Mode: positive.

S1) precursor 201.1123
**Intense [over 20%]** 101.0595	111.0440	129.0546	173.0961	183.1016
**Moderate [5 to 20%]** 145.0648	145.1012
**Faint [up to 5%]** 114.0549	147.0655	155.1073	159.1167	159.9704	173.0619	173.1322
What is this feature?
Composition C10H17O4+; not identified further. tR 7.5 min.
Peak assignments: 183.1016 C10H15O3+ (H2O lost); 129.0546 C6H9O3+ (C4H8O lost); 111.0440 C6H7O2+ (C4H10O2 lost); 101.0595 C5H9O2+ (C5H8O2 lost)

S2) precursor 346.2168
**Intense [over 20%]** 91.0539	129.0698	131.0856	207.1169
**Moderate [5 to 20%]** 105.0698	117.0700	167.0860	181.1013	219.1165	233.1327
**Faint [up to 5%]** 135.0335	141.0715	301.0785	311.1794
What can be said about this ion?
Ion formula probably C24H28NO+. tR 17.0 min.
Peak assignments: 311.1794 C24H23+ (H2O + NH3 lost); 233.1327 C18H17+ (C6H11NO lost); 219.1165 C17H15+ (C7H13NO lost); 207.1169 C16H15+ (C8H13NO lost); 181.1013 C14H13+ (C10H15NO lost); 167.0860 C13H11+ (C11H17NO lost); 131.0856 C10H11+; 129.0698 C10H9+; 117.0700 C9H9+; 105.0698 C8H9+; 91.0539 C7H7+

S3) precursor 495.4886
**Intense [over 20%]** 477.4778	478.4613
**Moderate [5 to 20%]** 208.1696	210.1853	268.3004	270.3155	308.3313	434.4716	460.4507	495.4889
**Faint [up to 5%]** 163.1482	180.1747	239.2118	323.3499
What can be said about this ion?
Ion C31H63N2O2+, likely [M+H]+ of C31H62N2O2; structure open. tR 36.0 min.
Peak assignments: 495.4889 C31H63N2O2+ (precursor); 478.4613 C31H60NO2+ (NH3 lost); 477.4778 C31H61N2O+ (H2O lost); 460.4507 C31H58NO+ (H2O + NH3 lost); 434.4716 C30H60N+ (CH3NO2 lost); 308.3313 C21H42N+ (C10H21NO2 lost); 270.3155 C18H40N+; 268.3004 C18H38N+; 239.2118 C14H27N2O+; 210.1853 C13H24NO+; 208.1696 C13H22NO+; 180.1747 C12H22N+

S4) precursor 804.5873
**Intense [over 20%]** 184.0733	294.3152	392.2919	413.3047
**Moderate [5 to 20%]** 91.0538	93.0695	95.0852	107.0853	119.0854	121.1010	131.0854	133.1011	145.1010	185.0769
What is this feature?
Composition C47H83NO7P+; not identified further. Class: Glycerophospholipids. tR 60.6 min.
Peak assignments: 413.3047 C27H41O3+; 392.2919 C20H43NO4P+; 294.3152 C20H40N+; 184.0733 C5H15NO4P+; 145.1010 C11H13+; 133.1011 C10H13+; 131.0854 C10H11+; 121.1010 C9H13+; 119.0854 C9H11+; 107.0853 C8H11+; 95.0852 C7H11+; 93.0695 C7H9+; 91.0538 C7H7+

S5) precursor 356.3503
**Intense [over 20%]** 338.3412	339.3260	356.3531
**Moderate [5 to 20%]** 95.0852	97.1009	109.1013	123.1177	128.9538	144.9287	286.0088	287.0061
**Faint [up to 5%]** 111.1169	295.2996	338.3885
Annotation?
[M+H]+ of C22H45NO2: Arachidoyl Ethanolamide, CCCCCCCCCCCCCCCCCCCC(=O)NCCO, or an isomer much like it. Class: Organonitrogen compounds. tR 36.4 min.
Peak assignments: 356.3531 C22H46NO2+ (precursor); 339.3260 C22H43O2+ (NH3 lost); 338.3412 C22H44NO+ (H2O lost); 295.2996 C20H39O+ (C2H7NO lost); 123.1177 C9H15+; 111.1169 C8H15+; 109.1013 C8H13+; 97.1009 C7H13+; 95.0852 C7H11+
Structure candidates for C22H45NO2 [M+H]+, most likely first: Arachidoyl Ethanolamide, CCCCCCCCCCCCCCCCCCCC(=O)NCCO, p=30%; N-(3-hydroxypropyl)nonadecanamide, CCCCCCCCCCCCCCCCCCC(=O)NCCCO, p=8%; N-(2-hydroxyethyl)-3,7,11,15-tetramethylhexadecanamide, CC(C)CCCC(C)CCCC(C)CCCC(C)CC(=O)NCCO, p=4%; none of these, p=58%

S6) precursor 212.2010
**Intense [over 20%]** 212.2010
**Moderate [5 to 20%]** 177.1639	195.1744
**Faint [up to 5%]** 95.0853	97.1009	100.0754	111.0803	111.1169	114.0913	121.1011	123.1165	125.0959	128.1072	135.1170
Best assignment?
Composition C13H26NO+; not identified further. tR 24.6 min.
Peak assignments: 212.2010 C13H26NO+ (precursor); 195.1744 C13H23O+ (NH3 lost); 177.1639 C13H21+ (H2O + NH3 lost); 135.1170 C10H15+ (C3H11NO lost); 128.1072 C7H14NO+ (C6H12 lost); 125.0959 C8H13O+ (C5H13N lost); 123.1165 C9H15+ (C4H11NO lost); 114.0913 C6H12NO+ (C7H14 lost); 111.1169 C8H15+ (C5H11NO lost); 111.0803 C7H11O+ (C6H15N lost); 100.0754 C5H10NO+ (C8H16 lost); 97.1009 C7H13+ (C6H13NO lost); 95.0853 C7H11+ (C6H15NO lost)

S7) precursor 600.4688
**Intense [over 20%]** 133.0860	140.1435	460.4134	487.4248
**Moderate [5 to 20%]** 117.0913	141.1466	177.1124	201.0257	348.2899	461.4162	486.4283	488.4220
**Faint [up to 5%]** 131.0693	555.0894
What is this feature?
Composition C30H66NO10+; not identified further. Class: Organooxygen compounds. tR 17.9 min.
Peak assignments: 177.1124 C8H17O4+; 133.0860 C6H13O3+; 131.0693 C6H11O3+; 117.0913 C6H13O2+

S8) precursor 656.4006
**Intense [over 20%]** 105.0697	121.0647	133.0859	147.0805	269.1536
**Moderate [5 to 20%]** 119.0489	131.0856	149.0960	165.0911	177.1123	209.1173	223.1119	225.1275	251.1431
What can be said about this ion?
Ion C34H58NO11+, likely [M+NH4]+ of C34H54O11; structure open. tR 8.6 min.
Peak assignments: 269.1536 C18H21O2+; 251.1431 C18H19O+; 225.1275 C16H17O+; 223.1119 C16H15O+; 209.1173 C12H17O3+; 177.1123 C8H17O4+; 165.0911 C10H13O2+; 149.0960 C10H13O+; 147.0805 C10H11O+; 133.0859 C6H13O3+; 131.0856 C10H11+; 121.0647 C8H9O+; 119.0489 C8H7O+; 105.0697 C8H9+
Structure candidates for C34H54O11 [M+NH4]+, most likely first: CC(c1ccccc1)c1ccc(OCCOCCOCCOCCOCCOCCOCCOCCOCCOCCO)cc1 (in silico), p=8%; CC(c1ccccc1)c1ccccc1OCCOCCOCCOCCOCCOCCOCCOCCOCCOCCO (in silico), p=3%; none of these, p=89%

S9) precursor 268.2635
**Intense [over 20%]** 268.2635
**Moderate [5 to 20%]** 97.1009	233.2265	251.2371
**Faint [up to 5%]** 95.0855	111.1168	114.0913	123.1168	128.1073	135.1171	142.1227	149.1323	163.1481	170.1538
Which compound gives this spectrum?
Composition C17H34NO+; not identified further. tR 39.0 min.
Peak assignments: 268.2635 C17H34NO+ (precursor); 251.2371 C17H31O+ (NH3 lost); 233.2265 C17H29+ (H2O + NH3 lost); 170.1538 C10H20NO+ (C7H14 lost); 142.1227 C8H16NO+ (C9H18 lost); 135.1171 C10H15+ (C7H19NO lost); 128.1073 C7H14NO+ (C10H20 lost); 123.1168 C9H15+ (C8H19NO lost); 114.0913 C6H12NO+ (C11H22 lost); 111.1168 C8H15+ (C9H19NO lost); 97.1009 C7H13+ (C10H21NO lost); 95.0855 C7H11+ (C10H23NO lost)

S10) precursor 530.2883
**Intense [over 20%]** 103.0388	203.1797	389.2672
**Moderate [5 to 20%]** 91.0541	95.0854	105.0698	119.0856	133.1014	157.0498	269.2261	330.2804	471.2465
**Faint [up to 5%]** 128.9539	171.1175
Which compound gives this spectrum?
Ion C26H45NO8P+, likely [M+H]+ of C26H44NO8P; structure open. Class: Glycerophospholipids. tR 18.0 min.
Peak assignments: 389.2672 C24H37O4+ (C2H8NO4P lost); 330.2804 C22H36NO+; 269.2261 C20H29+; 203.1797 C15H23+; 171.1175 C13H15+; 157.0498 C7H9O4+; 133.1014 C10H13+; 119.0856 C9H11+; 105.0698 C8H9+; 103.0388 C4H7O3+; 95.0854 C7H11+; 91.0541 C7H7+
Structure candidates for C26H44NO8P [M+H]+, most likely first: CCCCCC=CCC=CCC=CCC=CCCCC(=O)OCC(COP(=O)(O)OCCN)OC=O (in silico), p=7%; CCCCCC=CCC=CCC=CCC=CCCCC(=O)OC(COC=O)COP(=O)(O)OCCN (in silico), p=6%; none of these, p=87%

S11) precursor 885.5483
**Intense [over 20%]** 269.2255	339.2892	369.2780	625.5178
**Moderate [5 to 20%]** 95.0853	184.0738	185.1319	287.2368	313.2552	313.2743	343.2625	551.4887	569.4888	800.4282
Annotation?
Ion C47H82O13P+, likely [M+H]+ of C47H81O13P; structure open. Class: Glycerophospholipids. tR 45.6 min.
Peak assignments: 369.2780 C25H37O2+; 343.2625 C23H35O2+; 339.2892 C21H39O3+; 313.2743 C19H37O3+; 287.2368 C20H31O+; 269.2255 C20H29+; 185.1319 C14H17+; 95.0853 C7H11+

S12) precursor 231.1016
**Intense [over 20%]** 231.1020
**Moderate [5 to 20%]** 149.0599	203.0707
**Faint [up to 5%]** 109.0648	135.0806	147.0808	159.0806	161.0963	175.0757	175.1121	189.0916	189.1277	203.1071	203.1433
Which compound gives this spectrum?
Composition C14H15O3+; not identified further. tR 7.3 min.
Peak assignments: 231.1020 C14H15O3+ (precursor); 203.1071 C13H15O2+ (CO lost); 203.0707 C12H11O3+ (C2H4 lost); 189.0916 C12H13O2+ (C2H2O lost); 175.1121 C12H15O+ (C2O2 lost); 175.0757 C11H11O2+ (C3H4O lost); 161.0963 C11H13O+ (C3H2O2 lost); 159.0806 C11H11O+ (C3H4O2 lost); 149.0599 C9H9O2+ (C5H6O lost); 147.0808 C10H11O+ (C4H4O2 lost); 135.0806 C9H11O+ (C5H4O2 lost); 109.0648 C7H9O+ (C7H6O2 lost)

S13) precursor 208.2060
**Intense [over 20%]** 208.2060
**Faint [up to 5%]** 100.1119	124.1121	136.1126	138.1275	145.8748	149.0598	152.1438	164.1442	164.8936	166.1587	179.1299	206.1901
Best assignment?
Composition C14H26N+; not identified further. tR 37.5 min.
Peak assignments: 208.2060 C14H26N+ (precursor); 166.1587 C11H20N+ (C3H6 lost); 164.1442 C11H18N+ (C3H8 lost); 152.1438 C10H18N+ (C4H8 lost); 138.1275 C9H16N+ (C5H10 lost); 136.1126 C9H14N+ (C5H12 lost); 124.1121 C8H14N+ (C6H12 lost); 100.1119 C6H14N+ (C8H12 lost)

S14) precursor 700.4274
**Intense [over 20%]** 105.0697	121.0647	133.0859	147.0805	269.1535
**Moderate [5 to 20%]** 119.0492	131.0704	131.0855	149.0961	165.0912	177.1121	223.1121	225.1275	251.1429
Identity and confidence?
Ion C36H62NO12+, likely [M+NH4]+ of C36H58O12; structure open. tR 8.5 min.
Peak assignments: 269.1535 C18H21O2+; 251.1429 C18H19O+; 225.1275 C16H17O+; 223.1121 C16H15O+; 177.1121 C8H17O4+; 165.0912 C10H13O2+; 149.0961 C10H13O+; 147.0805 C10H11O+; 133.0859 C6H13O3+; 131.0855 C10H11+; 131.0704 C6H11O3+; 121.0647 C8H9O+; 119.0492 C8H7O+; 105.0697 C8H9+

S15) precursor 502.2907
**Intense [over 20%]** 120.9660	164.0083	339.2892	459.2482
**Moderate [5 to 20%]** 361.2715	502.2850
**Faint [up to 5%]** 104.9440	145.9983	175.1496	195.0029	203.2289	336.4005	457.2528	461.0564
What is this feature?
C23H46NO7P, [M+Na]+: LPE 18:1 or an isomer (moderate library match). (lysophosphatidylethanolamine). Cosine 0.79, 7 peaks. tR 20.5 min.
Peak assignments: 502.2850 C23H46NNaO7P+ (precursor); 459.2482 C21H41NaO7P+ (C2H5N lost); 361.2715 C21H38NaO3+ (C2H8NO4P lost); 339.2892 C21H39O3+ (C2H7NNaO4P lost); 195.0029 C3H9NaO6P+; 164.0083 C2H8NNaO4P+; 145.9983 C2H6NNaO3P+

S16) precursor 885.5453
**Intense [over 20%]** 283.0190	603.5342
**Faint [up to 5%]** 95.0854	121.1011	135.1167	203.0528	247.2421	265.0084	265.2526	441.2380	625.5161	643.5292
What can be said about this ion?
Ion C45H83NaO13P+, likely [M+Na]+ of C45H83O13P; structure open. Class: Glycerophospholipids. tR 49.8 min.
Peak assignments: 283.0190 C6H13NaO9P+

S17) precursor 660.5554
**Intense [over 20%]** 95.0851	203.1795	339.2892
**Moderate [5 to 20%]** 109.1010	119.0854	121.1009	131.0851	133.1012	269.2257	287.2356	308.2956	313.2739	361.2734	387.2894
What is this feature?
diacylglycerol; DG 38:5; C41H70O5; [M+NH4]+. tR 59.9 min.
Peak assignments: 387.2894 C25H39O3+; 361.2734 C23H37O3+; 339.2892 C21H39O3+; 313.2739 C19H37O3+; 308.2956 C20H38NO+; 287.2356 C20H31O+; 269.2257 C20H29+; 203.1795 C15H23+; 133.1012 C10H13+; 131.0851 C10H11+; 121.1009 C9H13+; 119.0854 C9H11+; 109.1010 C8H13+; 95.0851 C7H11+

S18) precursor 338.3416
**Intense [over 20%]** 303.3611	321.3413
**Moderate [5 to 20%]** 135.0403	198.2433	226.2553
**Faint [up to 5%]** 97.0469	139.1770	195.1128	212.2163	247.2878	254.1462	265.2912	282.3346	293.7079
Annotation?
Unassigned. tR 43.7 min.

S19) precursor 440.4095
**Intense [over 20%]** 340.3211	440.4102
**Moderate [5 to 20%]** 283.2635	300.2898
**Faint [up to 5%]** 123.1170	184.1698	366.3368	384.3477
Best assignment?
Ion C27H54NO3+, likely [M+H]+ of C27H53NO3; structure open. tR 44.6 min.
Peak assignments: 440.4102 C27H54NO3+ (precursor); 384.3477 C23H46NO3+ (C4H8 lost); 340.3211 C21H42NO2+ (C6H12O lost); 300.2898 C18H38NO2+ (C9H16O lost); 283.2635 C18H35O2+ (C9H19NO lost)
Structure candidates for C27H53NO3 [M+H]+, most likely first: CCCCCCCCCCCCCCCC(=O)OCCN1C(C)(C)CC(O)CC1(C)C (in silico), p=20%; none of these, p=80%

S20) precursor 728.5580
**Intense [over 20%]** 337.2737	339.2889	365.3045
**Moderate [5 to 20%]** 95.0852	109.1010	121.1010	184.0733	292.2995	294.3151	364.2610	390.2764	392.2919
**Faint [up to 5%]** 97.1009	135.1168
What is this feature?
Ion C41H79NO7P+, likely [M+H]+ of C41H78NO7P; structure open. Class: Glycerophospholipids. tR 60.0 min.
Peak assignments: 392.2919 C20H43NO4P+; 390.2764 C20H41NO4P+; 365.3045 C23H41O3+; 364.2610 C18H39NO4P+; 339.2889 C21H39O3+; 337.2737 C21H37O3+; 294.3151 C20H40N+; 292.2995 C20H38N+; 184.0733 C5H15NO4P+; 135.1168 C10H15+; 121.1010 C9H13+; 109.1010 C8H13+; 95.0852 C7H11+

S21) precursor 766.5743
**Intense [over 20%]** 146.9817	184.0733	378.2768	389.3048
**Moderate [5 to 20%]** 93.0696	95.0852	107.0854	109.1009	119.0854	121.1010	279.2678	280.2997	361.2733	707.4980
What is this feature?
Composition C44H81NO7P+; not identified further. Class: Glycerophospholipids. tR 60.2 min.
Peak assignments: 707.4980 C41H72O7P+ (C3H9N lost); 389.3048 C25H41O3+; 378.2768 C19H41NO4P+; 361.2733 C23H37O3+; 280.2997 C19H38N+; 279.2678 C19H35O+; 184.0733 C5H15NO4P+; 121.1010 C9H13+; 119.0854 C9H11+; 109.1009 C8H13+; 107.0854 C8H11+; 95.0852 C7H11+; 93.0696 C7H9+

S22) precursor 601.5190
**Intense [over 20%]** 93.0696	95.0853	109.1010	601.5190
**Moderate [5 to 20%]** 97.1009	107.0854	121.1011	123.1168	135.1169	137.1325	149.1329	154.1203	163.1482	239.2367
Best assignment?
Ion C39H69O4+, likely [M+H-H2O]+ of C39H70O5; structure open. Class: Glycerolipids. tR 47.3 min.
Peak assignments: 601.5190 C39H69O4+ (precursor); 239.2367 C16H31O+; 163.1482 C12H19+; 149.1329 C11H17+; 137.1325 C10H17+; 135.1169 C10H15+; 123.1168 C9H15+; 121.1011 C9H13+; 109.1010 C8H13+; 107.0854 C8H11+; 97.1009 C7H13+; 95.0853 C7H11+; 93.0696 C7H9+

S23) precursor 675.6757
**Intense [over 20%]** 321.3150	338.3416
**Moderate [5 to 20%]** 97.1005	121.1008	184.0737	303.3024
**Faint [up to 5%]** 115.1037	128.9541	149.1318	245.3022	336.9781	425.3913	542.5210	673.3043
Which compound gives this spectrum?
Composition C44H87N2O2+; not identified further. tR 38.7 min.
Peak assignments: 338.3416 C22H44NO+; 321.3150 C22H41O+; 149.1318 C11H17+; 121.1008 C9H13+; 97.1005 C7H13+

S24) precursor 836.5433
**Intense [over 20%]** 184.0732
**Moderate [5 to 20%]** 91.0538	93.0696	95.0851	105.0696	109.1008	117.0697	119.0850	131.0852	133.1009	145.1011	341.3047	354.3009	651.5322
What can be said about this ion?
Ion C46H79NO10P+, likely [M+H]+ of C46H78NO10P; structure open. Class: Glycerophospholipids. tR 50.8 min.
Peak assignments: 354.3009 C21H40NO3+; 341.3047 C21H41O3+; 184.0732 C5H15NO4P+; 145.1011 C11H13+; 133.1009 C10H13+; 131.0852 C10H11+; 119.0850 C9H11+; 117.0697 C9H9+; 109.1008 C8H13+; 105.0696 C8H9+; 95.0851 C7H11+; 93.0696 C7H9+; 91.0538 C7H7+

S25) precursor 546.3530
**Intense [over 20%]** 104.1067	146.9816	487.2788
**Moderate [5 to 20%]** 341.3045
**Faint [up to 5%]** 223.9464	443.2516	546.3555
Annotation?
C26H54NO7P, seen as [M+Na]+: LPC 18:0. Compound class: lysophosphatidylcholine. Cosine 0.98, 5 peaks. tR 24.9 min.
Peak assignments: 546.3555 C26H54NNaO7P+ (precursor); 487.2788 C23H45NaO7P+ (C3H9N lost); 443.2516 C21H41NaO6P+ (C5H13NO lost); 341.3045 C21H41O3+; 146.9816 C2H5NaO4P+; 104.1067 C5H14NO+

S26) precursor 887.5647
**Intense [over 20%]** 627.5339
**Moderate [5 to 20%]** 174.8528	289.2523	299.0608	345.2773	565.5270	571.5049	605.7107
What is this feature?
Ion C47H84O13P+, likely [M+H]+ of C47H83O13P; structure open. Class: Glycerophospholipids. tR 48.0 min.
Peak assignments: 627.5339 C41H71O4+; 345.2773 C23H37O2+; 289.2523 C20H33O+

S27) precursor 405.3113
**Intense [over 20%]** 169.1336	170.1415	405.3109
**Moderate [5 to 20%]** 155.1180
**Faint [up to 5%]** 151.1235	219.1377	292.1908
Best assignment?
C24H41N2O3+ fits the precursor and fragments; [M+H]+ of C24H40N2O3. Structure not assigned. tR 13.9 min.
Peak assignments: 405.3109 C24H41N2O3+ (precursor); 169.1336 C9H17N2O+; 155.1180 C8H15N2O+

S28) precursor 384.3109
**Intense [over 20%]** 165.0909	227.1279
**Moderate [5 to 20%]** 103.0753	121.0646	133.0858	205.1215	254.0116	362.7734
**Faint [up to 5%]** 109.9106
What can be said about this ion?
Composition C22H42NO4+; not identified further. Class: Benzene and substituted derivatives. tR 15.2 min.
Peak assignments: 227.1279 C12H19O4+ (C10H23N lost); 205.1215 C13H17O2+ (C9H25NO2 lost); 165.0909 C10H13O2+; 121.0646 C8H9O+; 103.0753 C5H11O2+

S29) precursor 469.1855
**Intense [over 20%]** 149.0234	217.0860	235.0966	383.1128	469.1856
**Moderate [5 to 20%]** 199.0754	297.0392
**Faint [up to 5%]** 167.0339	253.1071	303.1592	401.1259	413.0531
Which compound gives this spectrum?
Ion formula probably C26H29O8+. tR 12.6 min.
Peak assignments: 469.1856 C26H29O8+ (precursor); 383.1128 C21H19O7+ (C5H10O lost); 303.1592 C18H23O4+ (C8H6O4 lost); 297.0392 C16H9O6+ (C10H20O2 lost); 235.0966 C13H15O4+; 217.0860 C13H13O3+; 199.0754 C13H11O2+; 149.0234 C8H5O3+

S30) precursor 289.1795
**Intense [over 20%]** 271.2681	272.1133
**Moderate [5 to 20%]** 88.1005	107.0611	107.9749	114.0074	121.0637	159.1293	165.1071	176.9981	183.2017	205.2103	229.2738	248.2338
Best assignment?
No confident match or formula. tR 47.7 min.

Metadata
Species: Homo sapiens
Mass spectrometer: LTQ Orbitrap Velos
Study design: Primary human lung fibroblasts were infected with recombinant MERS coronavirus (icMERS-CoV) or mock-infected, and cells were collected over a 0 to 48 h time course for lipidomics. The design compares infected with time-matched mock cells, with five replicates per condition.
Time: 48 h
Treatment: icMERS-CoV infection
Method: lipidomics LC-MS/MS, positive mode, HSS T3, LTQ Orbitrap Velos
Material: primary lung fibroblasts
Study: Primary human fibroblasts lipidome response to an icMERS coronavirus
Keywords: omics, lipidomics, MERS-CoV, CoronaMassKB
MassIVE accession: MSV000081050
